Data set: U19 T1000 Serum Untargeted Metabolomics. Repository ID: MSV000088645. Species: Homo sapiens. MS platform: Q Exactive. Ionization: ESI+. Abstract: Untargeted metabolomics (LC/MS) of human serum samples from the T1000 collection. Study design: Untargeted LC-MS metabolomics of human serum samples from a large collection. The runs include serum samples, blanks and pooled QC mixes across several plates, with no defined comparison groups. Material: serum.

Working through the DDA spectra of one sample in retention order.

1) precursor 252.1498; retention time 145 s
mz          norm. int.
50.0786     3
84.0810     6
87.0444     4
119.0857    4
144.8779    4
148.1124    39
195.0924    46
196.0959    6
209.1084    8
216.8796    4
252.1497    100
Ion C16H18N3+, likely [M+H]+ of C16H17N3; structure open. Estimated probability 0.82.
Ranked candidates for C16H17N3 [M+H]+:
21% N-demethylmirtazapine, c1ccc2c(c1)Cc1cccnc1N1CCNCC21
14% 2-(4-methylpiperazin-1-yl)benzo[cd]indole, CN1CCN(C2=Nc3cccc4cccc2c34)CC1
4% Cc1cc2c3ccccc3nc-2c2n1C(C)NCC2
61% other
Peak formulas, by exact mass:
252.1497: C16H18N3+ precursor
209.1084: C14H13N2+ loss of C2H5N
195.0924: C13H11N2+ loss of C3H7N
148.1124: C10H14N+
119.0857: C9H11+
84.0810: C5H10N+

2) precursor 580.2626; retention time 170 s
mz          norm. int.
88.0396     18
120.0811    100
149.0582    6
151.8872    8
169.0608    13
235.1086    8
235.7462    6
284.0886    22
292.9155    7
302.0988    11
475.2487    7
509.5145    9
Ion C26H38N5O10+, likely [M+H]+ of C26H37N5O10; structure open. Likely class: Polypeptides. Estimated probability 0.96.
Ranked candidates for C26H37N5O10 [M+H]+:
6% CC(C)CC(NC(=O)C(Cc1ccccc1)NC(=O)C(CC(=O)O)NC(=O)CNC(=O)C(N)CCC(=O)O)C(=O)O (in silico)
4% CCC(C)C(NC(=O)C(Cc1ccccc1)NC(=O)C(CC(=O)O)NC(=O)CNC(=O)C(N)CCC(=O)O)C(=O)O (in silico)
90% other
Peak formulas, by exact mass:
302.0988: C11H16N3O7+
284.0886: C11H14N3O6+
235.1086: C12H15N2O3+
169.0608: C7H9N2O3+
120.0811: C8H10N+
88.0396: C3H6NO2+

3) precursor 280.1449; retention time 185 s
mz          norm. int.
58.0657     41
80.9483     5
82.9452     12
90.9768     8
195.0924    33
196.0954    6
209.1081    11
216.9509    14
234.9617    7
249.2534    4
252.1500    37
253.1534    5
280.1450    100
Ion C17H18N3O+, likely [M+H]+ of C17H17N3O; structure open. Estimated probability 0.94.
Ranked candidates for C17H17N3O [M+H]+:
50% CN1CCN2c3ncccc3Cc3ccccc3C2C1=O
50% other
Peak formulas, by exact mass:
280.1450: C17H18N3O+ precursor
252.1500: C16H18N3+ loss of CO
209.1081: C14H13N2+ loss of C3H5NO
195.0924: C13H11N2+ loss of C4H7NO
58.0657: C3H8N+

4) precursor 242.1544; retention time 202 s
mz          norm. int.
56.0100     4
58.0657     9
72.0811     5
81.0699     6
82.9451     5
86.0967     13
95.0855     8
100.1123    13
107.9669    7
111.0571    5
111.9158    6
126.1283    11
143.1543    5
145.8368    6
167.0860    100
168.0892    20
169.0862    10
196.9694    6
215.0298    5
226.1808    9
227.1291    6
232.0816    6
The ion is C16H20NO+. Likely class: Benzene and substituted derivatives. Estimated probability 0.95.
Peak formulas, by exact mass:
167.0860: C13H11+ loss of C3H9NO
126.1283: C8H16N+
100.1123: C6H14N+
95.0855: C7H11+
86.0967: C5H12N+
81.0699: C6H9+
72.0811: C4H10N+
58.0657: C3H8N+

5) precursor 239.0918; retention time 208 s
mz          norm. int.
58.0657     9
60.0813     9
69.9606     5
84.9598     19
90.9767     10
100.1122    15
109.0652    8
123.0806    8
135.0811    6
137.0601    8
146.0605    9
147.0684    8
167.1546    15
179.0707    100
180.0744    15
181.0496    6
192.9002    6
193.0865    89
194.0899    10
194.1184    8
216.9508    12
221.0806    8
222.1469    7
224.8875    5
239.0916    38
Ion C12H15O5+, likely [M+H]+ of C12H14O5; structure open. Estimated probability 0.96.
Ranked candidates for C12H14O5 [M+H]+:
6% 3-(4-methoxyphenyl)pentanedioic acid, COc1ccc(C(CC(=O)O)CC(=O)O)cc1
5% 3,4-dimethyl-5-carboxyethyl-2-furanacrylic acid, Cc1c(C=CC(=O)O)oc(CCC(=O)O)c1C
4% 3-carboxy-4-methyl-5-propylene-2-furanpropanoic acid, CC=Cc1oc(CCC(=O)O)c(C(=O)O)c1C
85% other
Peak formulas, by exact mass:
239.0916: C12H15O5+ precursor
221.0806: C12H13O4+ loss of H2O
193.0865: C11H13O3+ loss of CH2O2
181.0496: C9H9O4+ loss of C3H6O
179.0707: C10H11O3+ loss of C2H4O2
137.0601: C8H9O2+
135.0811: C9H11O+
123.0806: C8H11O+
109.0652: C7H9O+

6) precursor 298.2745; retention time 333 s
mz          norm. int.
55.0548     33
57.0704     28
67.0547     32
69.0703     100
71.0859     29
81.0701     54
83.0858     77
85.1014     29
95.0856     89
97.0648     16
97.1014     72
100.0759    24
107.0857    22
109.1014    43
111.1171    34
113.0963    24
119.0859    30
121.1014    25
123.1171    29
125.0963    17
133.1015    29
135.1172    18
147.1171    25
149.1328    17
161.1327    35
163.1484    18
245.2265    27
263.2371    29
The ion is C18H36NO2+. Estimated probability 1.00.
Peak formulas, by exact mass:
263.2371: C18H31O+ loss of H2O + NH3
245.2265: C18H29+ loss of 2 H2O + NH3
163.1484: C12H19+
161.1327: C12H17+
149.1328: C11H17+
147.1171: C11H15+
135.1172: C10H15+
133.1015: C10H13+
125.0963: C8H13O+
123.1171: C9H15+
121.1014: C9H13+
119.0859: C9H11+
113.0963: C7H13O+
111.1171: C8H15+
109.1014: C8H13+
107.0857: C8H11+
100.0759: C5H10NO+
97.1014: C7H13+
97.0648: C6H9O+
95.0856: C7H11+
85.1014: C6H13+
83.0858: C6H11+
81.0701: C6H9+
71.0859: C5H11+
69.0703: C5H9+
67.0547: C5H7+
57.0704: C4H9+
55.0548: C4H7+

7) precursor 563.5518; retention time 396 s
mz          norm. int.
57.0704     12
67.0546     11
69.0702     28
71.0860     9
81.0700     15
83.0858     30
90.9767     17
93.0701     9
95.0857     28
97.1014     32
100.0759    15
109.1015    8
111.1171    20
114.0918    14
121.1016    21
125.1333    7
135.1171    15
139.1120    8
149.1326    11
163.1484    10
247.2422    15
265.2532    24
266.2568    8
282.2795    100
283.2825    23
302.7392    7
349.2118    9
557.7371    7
The ion is C36H71N2O2+. Likely class: Fatty Acyls. Estimated probability 1.00.
Peak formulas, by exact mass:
282.2795: C18H36NO+
265.2532: C18H33O+
247.2422: C18H31+
163.1484: C12H19+
149.1326: C11H17+
139.1120: C9H15O+
135.1171: C10H15+
125.1333: C9H17+
121.1016: C9H13+
114.0918: C6H12NO+
111.1171: C8H15+
109.1015: C8H13+
100.0759: C5H10NO+
97.1014: C7H13+
95.0857: C7H11+
93.0701: C7H9+
83.0858: C6H11+
81.0700: C6H9+
71.0860: C5H11+
69.0702: C5H9+
67.0546: C5H7+
57.0704: C4H9+

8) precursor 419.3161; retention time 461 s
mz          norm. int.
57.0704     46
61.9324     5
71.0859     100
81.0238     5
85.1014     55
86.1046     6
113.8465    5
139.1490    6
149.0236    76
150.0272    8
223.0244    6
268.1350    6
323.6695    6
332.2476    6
Ion C26H43O4+; neutral C26H42O4, RDBE 6; structure open.
Peak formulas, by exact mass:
149.0236: C8H5O3+
139.1490: C10H19+
85.1014: C6H13+
71.0859: C5H11+
57.0704: C4H9+

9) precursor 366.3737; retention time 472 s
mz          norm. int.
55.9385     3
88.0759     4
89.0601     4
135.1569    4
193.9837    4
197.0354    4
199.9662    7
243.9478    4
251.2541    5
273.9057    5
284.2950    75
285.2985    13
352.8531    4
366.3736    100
Ion C24H48NO+, likely [M+H]+ of C24H47NO; structure open. Estimated probability 0.91.
Ranked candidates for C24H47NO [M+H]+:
47% N-cyclohexyloctadecanamide, CCCCCCCCCCCCCCCCCC(=O)NC1CCCCC1
53% other
Peak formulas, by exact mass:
366.3736: C24H48NO+ precursor
284.2950: C18H38NO+ loss of C6H10
88.0759: C4H10NO+

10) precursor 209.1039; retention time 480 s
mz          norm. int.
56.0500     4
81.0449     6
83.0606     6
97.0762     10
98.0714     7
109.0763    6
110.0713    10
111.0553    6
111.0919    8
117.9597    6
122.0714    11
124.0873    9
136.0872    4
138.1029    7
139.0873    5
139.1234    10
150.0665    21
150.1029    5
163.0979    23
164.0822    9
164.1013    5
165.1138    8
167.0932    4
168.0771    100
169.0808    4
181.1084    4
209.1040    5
Ion formula probably C9H13N4O2+. Estimated probability 0.88.
Peak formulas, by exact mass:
209.1040: C9H13N4O2+ precursor
181.1084: C8H13N4O+ loss of CO
168.0771: C7H10N3O2+ loss of C2H3N
167.0932: C7H11N4O+ loss of C2H2O
165.1138: C8H13N4+ loss of CO2
164.0822: C8H10N3O+ loss of CH3NO
163.0979: C8H11N4+ loss of CH2O2
150.1029: C8H12N3+ loss of CHNO2
150.0665: C7H8N3O+ loss of C2H5NO
139.0873: C7H11N2O+ loss of C2H2N2O
138.1029: C7H12N3+ loss of C2HNO2
136.0872: C7H10N3+ loss of C2H3NO2
124.0873: C6H10N3+ loss of C3H3NO2
122.0714: C6H8N3+ loss of C3H5NO2
111.0919: C6H11N2+ loss of C3H2N2O2
111.0553: C5H7N2O+ loss of C4H6N2O
110.0713: C5H8N3+ loss of C4H5NO2
109.0763: C6H9N2+
98.0714: C4H8N3+
97.0762: C5H9N2+
83.0606: C4H7N2+
81.0449: C4H5N2+
56.0500: C3H6N+
